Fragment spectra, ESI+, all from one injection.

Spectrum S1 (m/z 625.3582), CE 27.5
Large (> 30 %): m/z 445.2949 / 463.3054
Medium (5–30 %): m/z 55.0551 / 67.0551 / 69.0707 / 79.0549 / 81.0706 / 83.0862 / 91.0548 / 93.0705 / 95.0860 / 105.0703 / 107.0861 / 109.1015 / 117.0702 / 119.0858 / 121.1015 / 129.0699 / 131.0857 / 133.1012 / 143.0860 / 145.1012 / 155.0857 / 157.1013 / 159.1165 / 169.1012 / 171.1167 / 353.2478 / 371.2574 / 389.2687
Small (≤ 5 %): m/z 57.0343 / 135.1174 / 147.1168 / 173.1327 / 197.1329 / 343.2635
The ion is C33H53O11+. Estimated probability 0.99.
Assigned peaks: 55.0551: C4H7+; 57.0343: C3H5O+; 67.0551: C5H7+; 69.0707: C5H9+; 79.0549: C6H7+; 81.0706: C6H9+; 83.0862: C6H11+; 91.0548: C7H7+; 93.0705: C7H9+; 95.0860: C7H11+; 105.0703: C8H9+; 107.0861: C8H11+; 109.1015: C8H13+; 117.0702: C9H9+; 119.0858: C9H11+; 121.1015: C9H13+; 129.0699: C10H9+; 131.0857: C10H11+; 133.1012: C10H13+; 135.1174: C10H15+; 143.0860: C11H11+; 145.1012: C11H13+; 147.1168: C11H15+; 155.0857: C12H11+; 157.1013: C12H13+; 159.1165: C12H15+; 169.1012: C13H13+; 171.1167: C13H15+; 173.1327: C13H17+; 197.1329: C15H17+; 343.2635: C23H35O2+; 353.2478: C24H33O2+; 389.2687: C24H37O4+; 445.2949: C27H41O5+; 463.3054: C27H43O6+

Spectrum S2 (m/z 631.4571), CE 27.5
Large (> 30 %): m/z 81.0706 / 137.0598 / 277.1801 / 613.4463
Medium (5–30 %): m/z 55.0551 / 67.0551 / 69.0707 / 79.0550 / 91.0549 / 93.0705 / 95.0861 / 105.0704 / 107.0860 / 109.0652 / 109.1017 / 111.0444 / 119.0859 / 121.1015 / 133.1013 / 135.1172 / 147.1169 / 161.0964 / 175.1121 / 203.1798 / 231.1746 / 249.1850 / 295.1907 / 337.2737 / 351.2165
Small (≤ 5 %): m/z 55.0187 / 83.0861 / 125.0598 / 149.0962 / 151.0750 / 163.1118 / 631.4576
Likely formula C38H62O7 ([M+H]+, ion C38H63O7+). Estimated probability 0.75.
Assigned peaks: 55.0187: C3H3O+; 55.0551: C4H7+; 67.0551: C5H7+; 69.0707: C5H9+; 79.0550: C6H7+; 81.0706: C6H9+; 83.0861: C6H11+; 91.0549: C7H7+; 93.0705: C7H9+; 95.0861: C7H11+; 105.0704: C8H9+; 107.0860: C8H11+; 109.0652: C7H9O+; 109.1017: C8H13+; 111.0444: C6H7O2+; 119.0859: C9H11+; 121.1015: C9H13+; 125.0598: C7H9O2+; 133.1013: C10H13+; 135.1172: C10H15+; 137.0598: C8H9O2+; 147.1169: C11H15+; 149.0962: C10H13O+; 161.0964: C11H13O+; 163.1118: C11H15O+; 175.1121: C12H15O+; 203.1798: C15H23+; 231.1746: C16H23O+; 249.1850: C16H25O2+; 277.1801: C17H25O3+; 295.1907: C17H27O4+; 337.2737: C21H37O3+; 613.4463: C38H61O6+ loss of H2O; 631.4576: C38H63O7+ precursor

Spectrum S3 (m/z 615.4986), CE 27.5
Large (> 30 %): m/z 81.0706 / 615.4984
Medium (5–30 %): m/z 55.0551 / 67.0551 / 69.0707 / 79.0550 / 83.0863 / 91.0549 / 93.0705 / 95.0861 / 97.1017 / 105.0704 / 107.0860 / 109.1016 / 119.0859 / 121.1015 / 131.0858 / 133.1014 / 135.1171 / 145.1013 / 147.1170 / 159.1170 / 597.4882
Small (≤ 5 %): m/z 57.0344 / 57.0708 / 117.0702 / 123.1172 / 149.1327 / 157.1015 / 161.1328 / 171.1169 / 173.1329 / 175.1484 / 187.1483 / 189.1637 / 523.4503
Likely formula C39H66O5 ([M+H]+, ion C39H67O5+). Estimated probability 0.96.
Assigned peaks: 55.0551: C4H7+; 57.0344: C3H5O+; 57.0708: C4H9+; 67.0551: C5H7+; 69.0707: C5H9+; 79.0550: C6H7+; 81.0706: C6H9+; 83.0863: C6H11+; 91.0549: C7H7+; 93.0705: C7H9+; 95.0861: C7H11+; 97.1017: C7H13+; 105.0704: C8H9+; 107.0860: C8H11+; 109.1016: C8H13+; 117.0702: C9H9+; 119.0859: C9H11+; 121.1015: C9H13+; 123.1172: C9H15+; 131.0858: C10H11+; 133.1014: C10H13+; 135.1171: C10H15+; 145.1013: C11H13+; 147.1170: C11H15+; 149.1327: C11H17+; 157.1015: C12H13+; 159.1170: C12H15+; 161.1328: C12H17+; 171.1169: C13H15+; 173.1329: C13H17+; 175.1484: C13H19+; 187.1483: C14H19+; 189.1637: C14H21+; 597.4882: C39H65O4+ loss of H2O; 615.4984: C39H67O5+ precursor

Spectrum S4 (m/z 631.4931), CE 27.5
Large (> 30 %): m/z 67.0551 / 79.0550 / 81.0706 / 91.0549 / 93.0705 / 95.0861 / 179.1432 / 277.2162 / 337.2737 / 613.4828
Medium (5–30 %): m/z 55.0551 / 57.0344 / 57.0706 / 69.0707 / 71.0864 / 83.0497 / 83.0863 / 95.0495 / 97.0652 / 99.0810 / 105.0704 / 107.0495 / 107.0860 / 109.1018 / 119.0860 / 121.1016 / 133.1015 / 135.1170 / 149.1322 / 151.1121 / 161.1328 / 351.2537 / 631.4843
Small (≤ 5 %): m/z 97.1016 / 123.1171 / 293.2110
The ion is C39H67O6+. Estimated probability 0.97.
Assigned peaks: 55.0551: C4H7+; 57.0344: C3H5O+; 57.0706: C4H9+; 67.0551: C5H7+; 69.0707: C5H9+; 71.0864: C5H11+; 79.0550: C6H7+; 81.0706: C6H9+; 83.0497: C5H7O+; 83.0863: C6H11+; 91.0549: C7H7+; 93.0705: C7H9+; 95.0495: C6H7O+; 95.0861: C7H11+; 97.0652: C6H9O+; 97.1016: C7H13+; 99.0810: C6H11O+; 105.0704: C8H9+; 107.0495: C7H7O+; 107.0860: C8H11+; 109.1018: C8H13+; 119.0860: C9H11+; 121.1016: C9H13+; 123.1171: C9H15+; 133.1015: C10H13+; 135.1170: C10H15+; 149.1322: C11H17+; 151.1121: C10H15O+; 161.1328: C12H17+; 179.1432: C12H19O+; 277.2162: C18H29O2+; 337.2737: C21H37O3+; 351.2537: C21H35O4+; 613.4828: C39H65O5+ loss of H2O

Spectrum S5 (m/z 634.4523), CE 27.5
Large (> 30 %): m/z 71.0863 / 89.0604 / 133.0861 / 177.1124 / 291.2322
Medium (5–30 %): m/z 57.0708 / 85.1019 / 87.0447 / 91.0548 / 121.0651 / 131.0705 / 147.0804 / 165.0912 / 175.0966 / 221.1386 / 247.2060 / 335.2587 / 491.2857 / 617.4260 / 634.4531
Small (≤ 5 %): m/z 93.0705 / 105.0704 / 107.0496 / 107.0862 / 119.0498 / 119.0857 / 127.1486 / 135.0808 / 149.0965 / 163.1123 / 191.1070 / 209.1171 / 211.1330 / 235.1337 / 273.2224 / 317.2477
[M+NH4]+, C33H60O10, CCCCCCCCCc1ccc(OCCOCCOCCOCCOCCOCCOCCOCCOCCO)cc1, Nonoxynol-9 [level 2]. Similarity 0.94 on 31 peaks.
Assigned peaks: 57.0708: C4H9+ (piece *CCCC); 71.0863: C5H11+ (piece *CCCCC); 85.1019: C6H13+ (piece *CCCCCC); 87.0447: C4H7O2+; 89.0604: C4H9O2+ (piece *CCOCCO); 91.0548: C7H7+ benzyl/tropylium; 93.0705: C7H9+; 119.0498: C8H7O+; 119.0857: C9H11+; 121.0651: C8H9O+; 131.0705: C6H11O3+; 133.0861: C6H13O3+ (piece *CCOCCOCCO); 135.0808: C9H11O+; 147.0804: C10H11O+; 149.0965: C10H13O+; 163.1123: C11H15O+; 165.0912: C10H13O2+; 175.0966: C8H15O4+; 177.1124: C8H17O4+ (piece *CCOCCOCCOCCO); 191.1070: C12H15O2+; 209.1171: C12H17O3+; 211.1330: C12H19O3+; 221.1386: C10H21O5+ (piece *CCOCCOCCOCCOCCO); 247.2060: C17H27O+ (piece *CCOc1ccc(CCCCCCCCC)cc1); 273.2224: C19H29O+; 291.2322: C19H31O2+ (piece *CCOCCOc1ccc(CCCCCCCCC)cc1); 335.2587: C21H35O3+ (piece *CCOCCOCCOc1ccc(CCCCCCCCC)cc1); 491.2857: C24H43O10+ (piece *c1ccc(OCCOCCOCCOCCOCCOCCOCCOCCOCCO)cc1); 617.4260: C33H61O10+ loss of NH3; 634.4531: C33H64NO10+ precursor

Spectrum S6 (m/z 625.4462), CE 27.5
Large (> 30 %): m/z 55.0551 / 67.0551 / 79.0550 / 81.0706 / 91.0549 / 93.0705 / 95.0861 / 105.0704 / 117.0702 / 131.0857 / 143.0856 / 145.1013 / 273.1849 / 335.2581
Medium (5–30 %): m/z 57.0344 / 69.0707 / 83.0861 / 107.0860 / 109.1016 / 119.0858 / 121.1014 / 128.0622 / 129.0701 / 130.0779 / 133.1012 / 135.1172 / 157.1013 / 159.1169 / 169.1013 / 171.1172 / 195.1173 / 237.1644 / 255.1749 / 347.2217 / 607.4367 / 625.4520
The ion is C39H61O6+. Estimated probability 0.96.
Assigned peaks: 55.0551: C4H7+; 57.0344: C3H5O+; 67.0551: C5H7+; 69.0707: C5H9+; 79.0550: C6H7+; 81.0706: C6H9+; 83.0861: C6H11+; 91.0549: C7H7+; 93.0705: C7H9+; 95.0861: C7H11+; 105.0704: C8H9+; 107.0860: C8H11+; 109.1016: C8H13+; 117.0702: C9H9+; 119.0858: C9H11+; 121.1014: C9H13+; 128.0622: C10H8+•; 129.0701: C10H9+; 131.0857: C10H11+; 133.1012: C10H13+; 135.1172: C10H15+; 143.0856: C11H11+; 145.1013: C11H13+; 157.1013: C12H13+; 159.1169: C12H15+; 169.1013: C13H13+; 171.1172: C13H15+; 195.1173: C15H15+; 237.1644: C18H21+; 255.1749: C18H23O+; 273.1849: C18H25O2+; 335.2581: C21H35O3+; 347.2217: C21H31O4+; 607.4367: C39H59O5+ loss of H2O; 625.4520: C39H61O6+ precursor

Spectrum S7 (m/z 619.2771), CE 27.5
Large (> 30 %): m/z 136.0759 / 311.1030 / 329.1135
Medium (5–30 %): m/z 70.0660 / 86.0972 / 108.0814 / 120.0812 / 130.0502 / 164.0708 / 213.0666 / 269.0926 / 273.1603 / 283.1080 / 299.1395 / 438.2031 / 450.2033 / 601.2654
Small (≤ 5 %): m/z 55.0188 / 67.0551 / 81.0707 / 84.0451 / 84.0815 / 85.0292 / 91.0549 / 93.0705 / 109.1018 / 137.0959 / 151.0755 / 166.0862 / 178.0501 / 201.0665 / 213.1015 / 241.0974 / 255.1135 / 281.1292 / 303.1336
Likely formula C33H38N4O8 ([M+H]+, ion C33H39N4O8+). Estimated probability 0.97.
Assigned peaks: 70.0660: C4H8N+; 84.0815: C5H10N+; 86.0972: C5H12N+; 108.0814: C7H10N+; 120.0812: C8H10N+; 130.0502: C5H8NO3+; 136.0759: C8H10NO+; 164.0708: C9H10NO2+; 201.0665: C11H9N2O2+; 213.0666: C12H9N2O2+; 241.0974: C14H13N2O2+; 269.0926: C15H13N2O3+; 273.1603: C16H21N2O2+; 281.1292: C17H17N2O2+; 283.1080: C16H15N2O3+; 299.1395: C17H19N2O3+; 311.1030: C17H15N2O4+; 329.1135: C17H17N2O5+; 438.2031: C24H28N3O5+; 450.2033: C25H28N3O5+

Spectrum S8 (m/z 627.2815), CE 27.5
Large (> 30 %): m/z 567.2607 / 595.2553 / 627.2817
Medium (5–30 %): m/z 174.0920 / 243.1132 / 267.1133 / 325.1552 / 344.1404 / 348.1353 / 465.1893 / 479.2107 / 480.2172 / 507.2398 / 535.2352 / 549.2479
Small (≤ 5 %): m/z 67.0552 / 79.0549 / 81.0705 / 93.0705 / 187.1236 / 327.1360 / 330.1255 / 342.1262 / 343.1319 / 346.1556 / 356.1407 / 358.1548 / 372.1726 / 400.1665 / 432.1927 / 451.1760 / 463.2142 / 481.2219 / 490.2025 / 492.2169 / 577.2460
Likely formula C35H38N4O7 ([M+H]+, ion C35H39N4O7+). Estimated probability 0.97.
Possible structures for C35H38N4O7 [M+H]+ (probability): 0.11 C=CC1=C(C)C(=CC2=NC(=C3c4[nH]c(Cc5[nH]c(C=O)c(C)c5CC)c(C)c4C(=O)C3C(=O)OC)C(CCC(=O)O)C2C)NC1=O; 0.89 not listed
Assigned peaks: 81.0705: C6H9+; 174.0920: C11H12NO+; 187.1236: C12H15N2+; 243.1132: C14H15N2O2+; 267.1133: C16H15N2O2+; 325.1552: C19H21N2O3+; 327.1360: C18H19N2O4+; 344.1404: C21H18N3O2+; 348.1353: C20H18N3O3+; 372.1726: C23H22N3O2+; 535.2352: C32H31N4O4+ loss of C3H8O3; 549.2479: C30H35N3O7+•; 567.2607: C33H35N4O5+ loss of C2H4O2; 595.2553: C34H35N4O6+ loss of CH4O; 627.2817: C35H39N4O7+ precursor

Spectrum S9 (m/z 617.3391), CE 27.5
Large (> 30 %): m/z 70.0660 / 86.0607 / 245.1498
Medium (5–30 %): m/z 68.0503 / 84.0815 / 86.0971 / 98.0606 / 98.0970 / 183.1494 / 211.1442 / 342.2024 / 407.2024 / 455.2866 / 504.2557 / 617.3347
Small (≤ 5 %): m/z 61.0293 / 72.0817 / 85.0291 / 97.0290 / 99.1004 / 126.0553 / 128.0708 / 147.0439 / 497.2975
Likely formula C28H48N4O11 ([M+H]+, ion C28H49N4O11+). Estimated probability 0.92.
Assigned peaks: 68.0503: C4H6N+; 70.0660: C4H8N+; 84.0815: C5H10N+; 86.0607: C4H8NO+; 86.0971: C5H12N+; 98.0606: C5H8NO+; 98.0970: C6H12N+; 126.0553: C6H8NO2+; 183.1494: C10H19N2O+; 211.1442: C11H19N2O2+; 245.1498: C11H21N2O4+; 342.2024: C16H28N3O5+; 407.2024: C17H31N2O9+; 504.2557: C22H38N3O10+; 617.3347: C28H49N4O11+ precursor

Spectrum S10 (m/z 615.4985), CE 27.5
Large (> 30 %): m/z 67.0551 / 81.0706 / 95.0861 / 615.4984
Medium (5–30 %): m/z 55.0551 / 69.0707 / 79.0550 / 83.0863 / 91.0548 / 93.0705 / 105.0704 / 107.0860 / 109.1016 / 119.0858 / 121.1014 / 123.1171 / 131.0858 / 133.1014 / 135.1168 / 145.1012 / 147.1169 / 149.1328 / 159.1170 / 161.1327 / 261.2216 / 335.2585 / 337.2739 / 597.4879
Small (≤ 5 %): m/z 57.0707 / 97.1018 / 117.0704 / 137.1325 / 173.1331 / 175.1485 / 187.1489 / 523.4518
Likely formula C39H66O5 ([M+H]+, ion C39H67O5+). Estimated probability 0.96.
Assigned peaks: 55.0551: C4H7+; 57.0707: C4H9+; 67.0551: C5H7+; 69.0707: C5H9+; 79.0550: C6H7+; 81.0706: C6H9+; 83.0863: C6H11+; 91.0548: C7H7+; 93.0705: C7H9+; 95.0861: C7H11+; 97.1018: C7H13+; 105.0704: C8H9+; 107.0860: C8H11+; 109.1016: C8H13+; 117.0704: C9H9+; 119.0858: C9H11+; 121.1014: C9H13+; 123.1171: C9H15+; 131.0858: C10H11+; 133.1014: C10H13+; 135.1168: C10H15+; 137.1325: C10H17+; 145.1012: C11H13+; 147.1169: C11H15+; 149.1328: C11H17+; 159.1170: C12H15+; 161.1327: C12H17+; 173.1331: C13H17+; 175.1485: C13H19+; 187.1489: C14H19+; 261.2216: C18H29O+; 335.2585: C21H35O3+; 337.2739: C21H37O3+; 523.4518: C36H59O2+ loss of C3H8O3; 597.4879: C39H65O4+ loss of H2O; 615.4984: C39H67O5+ precursor

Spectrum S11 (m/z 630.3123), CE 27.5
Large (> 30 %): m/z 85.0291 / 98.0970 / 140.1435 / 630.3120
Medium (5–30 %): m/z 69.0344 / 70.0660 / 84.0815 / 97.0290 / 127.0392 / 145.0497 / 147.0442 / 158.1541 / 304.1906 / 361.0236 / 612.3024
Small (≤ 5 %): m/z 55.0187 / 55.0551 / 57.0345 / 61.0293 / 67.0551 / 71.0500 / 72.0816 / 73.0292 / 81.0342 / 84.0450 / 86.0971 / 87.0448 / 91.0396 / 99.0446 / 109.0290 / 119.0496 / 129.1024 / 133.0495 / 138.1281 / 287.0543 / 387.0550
Precursor ion composition C30H48NO13+; no structure assigned.
Assigned peaks: 57.0345: C3H5O+; 61.0293: C2H5O2+; 67.0551: C5H7+; 69.0344: C4H5O+; 70.0660: C4H8N+; 71.0500: C4H7O+; 73.0292: C3H5O2+; 81.0342: C5H5O+; 84.0815: C5H10N+; 85.0291: C4H5O2+; 86.0971: C5H12N+; 97.0290: C5H5O2+; 98.0970: C6H12N+; 109.0290: C6H5O2+; 119.0496: C8H7O+; 127.0392: C6H7O3+; 140.1435: C9H18N+; 145.0497: C6H9O4+; 147.0442: C9H7O2+; 158.1541: C9H20NO+; 612.3024: C30H46NO12+ loss of H2O; 630.3120: C30H48NO13+ precursor

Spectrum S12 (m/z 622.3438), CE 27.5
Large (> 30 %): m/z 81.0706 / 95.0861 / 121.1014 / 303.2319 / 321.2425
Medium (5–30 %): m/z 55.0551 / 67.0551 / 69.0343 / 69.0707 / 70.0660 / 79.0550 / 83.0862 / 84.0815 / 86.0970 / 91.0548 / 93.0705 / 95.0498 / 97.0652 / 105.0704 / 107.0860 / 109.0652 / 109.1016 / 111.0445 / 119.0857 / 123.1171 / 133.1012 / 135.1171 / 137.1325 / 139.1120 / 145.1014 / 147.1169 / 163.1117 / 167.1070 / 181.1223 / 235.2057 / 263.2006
The ion is C29H52NO13+. Estimated probability 0.97.
Assigned peaks: 55.0551: C4H7+; 67.0551: C5H7+; 69.0343: C4H5O+; 69.0707: C5H9+; 79.0550: C6H7+; 81.0706: C6H9+; 83.0862: C6H11+; 91.0548: C7H7+; 93.0705: C7H9+; 95.0498: C6H7O+; 95.0861: C7H11+; 97.0652: C6H9O+; 105.0704: C8H9+; 107.0860: C8H11+; 109.0652: C7H9O+; 109.1016: C8H13+; 111.0445: C6H7O2+; 119.0857: C9H11+; 121.1014: C9H13+; 123.1171: C9H15+; 133.1012: C10H13+; 135.1171: C10H15+; 137.1325: C10H17+; 139.1120: C9H15O+; 145.1014: C11H13+; 147.1169: C11H15+; 163.1117: C11H15O+; 167.1070: C10H15O2+; 181.1223: C11H17O2+; 235.2057: C16H27O+; 263.2006: C17H27O2+; 303.2319: C20H31O2+; 321.2425: C20H33O3+

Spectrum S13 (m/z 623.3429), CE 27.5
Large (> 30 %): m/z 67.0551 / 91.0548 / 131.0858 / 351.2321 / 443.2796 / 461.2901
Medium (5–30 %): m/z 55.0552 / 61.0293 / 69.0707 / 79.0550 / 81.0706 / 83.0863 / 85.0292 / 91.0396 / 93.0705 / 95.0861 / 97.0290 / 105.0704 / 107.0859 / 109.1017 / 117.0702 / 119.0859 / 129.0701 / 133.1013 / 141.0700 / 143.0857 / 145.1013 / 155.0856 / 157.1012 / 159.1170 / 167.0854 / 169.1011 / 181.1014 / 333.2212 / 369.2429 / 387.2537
The ion is C33H51O11+. Estimated probability 0.97.
Assigned peaks: 55.0552: C4H7+; 61.0293: C2H5O2+; 67.0551: C5H7+; 69.0707: C5H9+; 79.0550: C6H7+; 81.0706: C6H9+; 83.0863: C6H11+; 85.0292: C4H5O2+; 91.0396: C3H7O3+; 91.0548: C7H7+; 93.0705: C7H9+; 95.0861: C7H11+; 97.0290: C5H5O2+; 105.0704: C8H9+; 107.0859: C8H11+; 109.1017: C8H13+; 117.0702: C9H9+; 119.0859: C9H11+; 129.0701: C10H9+; 131.0858: C10H11+; 133.1013: C10H13+; 141.0700: C11H9+; 143.0857: C11H11+; 145.1013: C11H13+; 155.0856: C12H11+; 157.1012: C12H13+; 159.1170: C12H15+; 167.0854: C13H11+; 169.1011: C13H13+; 181.1014: C14H13+; 351.2321: C24H31O2+; 369.2429: C24H33O3+; 387.2537: C24H35O4+; 443.2796: C27H39O5+; 461.2901: C27H41O6+

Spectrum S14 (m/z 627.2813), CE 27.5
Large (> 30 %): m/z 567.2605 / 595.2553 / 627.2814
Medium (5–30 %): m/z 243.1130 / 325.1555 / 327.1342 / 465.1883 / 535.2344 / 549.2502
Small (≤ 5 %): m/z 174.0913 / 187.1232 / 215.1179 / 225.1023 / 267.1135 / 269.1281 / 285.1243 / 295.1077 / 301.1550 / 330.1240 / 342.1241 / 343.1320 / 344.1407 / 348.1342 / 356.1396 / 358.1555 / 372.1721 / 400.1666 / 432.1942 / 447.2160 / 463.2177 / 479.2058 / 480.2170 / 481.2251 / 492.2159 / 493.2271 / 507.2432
Likely formula C35H38N4O7 ([M+H]+, ion C35H39N4O7+). Estimated probability 0.98.
Possible structures for C35H38N4O7 [M+H]+ (probability): 0.11 C=CC1=C(C)C(=CC2=NC(=C3c4[nH]c(Cc5[nH]c(C=O)c(C)c5CC)c(C)c4C(=O)C3C(=O)OC)C(CCC(=O)O)C2C)NC1=O; 0.89 not listed
Assigned peaks: 174.0913: C11H12NO+; 187.1232: C12H15N2+; 215.1179: C13H15N2O+; 225.1023: C14H13N2O+; 243.1130: C14H15N2O2+; 267.1135: C16H15N2O2+; 285.1243: C16H17N2O3+; 295.1077: C17H15N2O3+; 301.1550: C17H21N2O3+; 325.1555: C19H21N2O3+; 327.1342: C18H19N2O4+; 330.1240: C20H16N3O2+; 342.1241: C21H16N3O2+; 344.1407: C21H18N3O2+; 356.1396: C22H18N3O2+; 358.1555: C22H20N3O2+; 372.1721: C23H22N3O2+; 400.1666: C24H22N3O3+; 432.1942: C25H26N3O4+; 463.2177: C34H27N2+; 481.2251: C29H29N4O3+; 535.2344: C32H31N4O4+ loss of C3H8O3; 549.2502: C33H33N4O4+ loss of C2H6O3; 567.2605: C33H35N4O5+ loss of C2H4O2; 595.2553: C34H35N4O6+ loss of CH4O; 627.2814: C35H39N4O7+ precursor

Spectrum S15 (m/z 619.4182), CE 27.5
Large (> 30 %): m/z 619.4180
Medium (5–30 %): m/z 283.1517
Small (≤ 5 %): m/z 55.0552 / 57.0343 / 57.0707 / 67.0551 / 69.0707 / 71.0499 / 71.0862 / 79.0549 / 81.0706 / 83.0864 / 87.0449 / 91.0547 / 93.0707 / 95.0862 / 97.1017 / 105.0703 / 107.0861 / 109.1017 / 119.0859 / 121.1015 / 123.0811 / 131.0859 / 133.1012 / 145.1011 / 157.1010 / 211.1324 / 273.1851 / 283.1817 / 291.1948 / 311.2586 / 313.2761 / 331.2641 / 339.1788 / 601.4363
Likely formula C34H60O8 ([M+Na]+, ion C34H60NaO8+). Estimated probability 0.90.
Assigned peaks: 55.0552: C4H7+; 57.0343: C3H5O+; 57.0707: C4H9+; 67.0551: C5H7+; 69.0707: C5H9+; 71.0499: C4H7O+; 71.0862: C5H11+; 79.0549: C6H7+; 81.0706: C6H9+; 83.0864: C6H11+; 87.0449: C4H7O2+; 91.0547: C7H7+; 93.0707: C7H9+; 95.0862: C7H11+; 97.1017: C7H13+; 105.0703: C8H9+; 107.0861: C8H11+; 109.1017: C8H13+; 119.0859: C9H11+; 121.1015: C9H13+; 123.0811: C8H11O+; 131.0859: C10H11+; 133.1012: C10H13+; 145.1011: C11H13+; 157.1010: C12H13+; 273.1851: C18H25O2+; 283.1517: C13H24NaO5+; 291.1948: C16H28NaO3+; 311.2586: C19H35O3+; 331.2641: C22H35O2+; 339.1788: C16H28NaO6+; 619.4180: C34H60NaO8+ precursor

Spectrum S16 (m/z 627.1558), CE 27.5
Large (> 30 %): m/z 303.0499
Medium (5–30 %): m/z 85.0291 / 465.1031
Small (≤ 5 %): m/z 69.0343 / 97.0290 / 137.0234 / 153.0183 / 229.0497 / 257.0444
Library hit: Quercetin 3-O-sophoroside; C27H30O17; [M+H]+; c1(-c2ccc(O)c(O)c2)oc2cc(O)cc(O)c2c(=O)c1OC1OC(CO)C(O)C(O)C1OC1OC(CO)C(O)C(O)C1O. Ambiguous: Quercetin 3-gentiobioside (O=c1c(OC2OC(COC3OC(CO)C(O)C(O)C3O)C(O)C(O)C2O)c(-c2ccc(O)c(O)c2)oc2cc(O)cc(O)c12) fits too.
Assigned peaks: 69.0343: C4H5O+; 85.0291: C4H5O2+; 97.0290: C5H5O2+; 137.0234: C7H5O3+; 153.0183: C7H5O4+; 229.0497: C13H9O4+; 257.0444: C14H9O5+

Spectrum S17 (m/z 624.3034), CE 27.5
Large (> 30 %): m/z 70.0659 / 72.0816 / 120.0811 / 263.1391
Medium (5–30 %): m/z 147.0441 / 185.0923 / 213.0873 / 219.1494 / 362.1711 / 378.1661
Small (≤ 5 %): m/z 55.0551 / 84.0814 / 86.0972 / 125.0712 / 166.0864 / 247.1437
Likely formula C32H41N5O8 ([M+H]+, ion C32H42N5O8+). Estimated probability 1.00.
Possible structures for C32H41N5O8 [M+H]+ (probability): 0.19 CC(C)C(N)C(=O)NC(Cc1ccccc1)C(=O)NC(CC(=O)O)C(=O)N1CCCC1C(=O)NC(Cc1ccccc1)C(=O)O (in silico); 0.05 CC(C)C(NC(=O)C(N)Cc1ccccc1)C(=O)NC(CC(=O)O)C(=O)N1CCCC1C(=O)NC(Cc1ccccc1)C(=O)O (in silico); 0.76 not listed
Assigned peaks: 55.0551: C4H7+; 70.0659: C4H8N+; 72.0816: C4H10N+; 120.0811: C8H10N+; 147.0441: C9H7O2+; 185.0923: C8H13N2O3+; 213.0873: C9H13N2O4+; 219.1494: C13H19N2O+; 263.1391: C14H19N2O3+; 362.1711: C18H24N3O5+; 378.1661: C18H24N3O6+

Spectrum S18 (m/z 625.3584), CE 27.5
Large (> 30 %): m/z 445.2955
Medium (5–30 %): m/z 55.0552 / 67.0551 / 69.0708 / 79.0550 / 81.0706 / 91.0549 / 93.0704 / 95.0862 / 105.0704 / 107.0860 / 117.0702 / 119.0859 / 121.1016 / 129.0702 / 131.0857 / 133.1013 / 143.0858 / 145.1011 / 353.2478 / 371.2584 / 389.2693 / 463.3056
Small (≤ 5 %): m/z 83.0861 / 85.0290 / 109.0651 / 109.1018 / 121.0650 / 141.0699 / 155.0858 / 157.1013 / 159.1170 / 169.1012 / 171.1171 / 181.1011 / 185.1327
The ion is C33H53O11+. Estimated probability 0.99.
Assigned peaks: 55.0552: C4H7+; 67.0551: C5H7+; 69.0708: C5H9+; 79.0550: C6H7+; 81.0706: C6H9+; 91.0549: C7H7+; 93.0704: C7H9+; 95.0862: C7H11+; 105.0704: C8H9+; 107.0860: C8H11+; 117.0702: C9H9+; 119.0859: C9H11+; 121.1016: C9H13+; 129.0702: C10H9+; 131.0857: C10H11+; 133.1013: C10H13+; 143.0858: C11H11+; 145.1011: C11H13+; 155.0858: C12H11+; 157.1013: C12H13+; 159.1170: C12H15+; 169.1012: C13H13+; 171.1171: C13H15+; 353.2478: C24H33O2+; 371.2584: C24H35O3+; 389.2693: C24H37O4+; 445.2955: C27H41O5+; 463.3056: C27H43O6+

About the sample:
Species named by the depositors: Sedum alfredii
MS platform: Q Exactive
Data set: Reference metabolome of Sedum alfredii, several tissues, redundant spectra removed
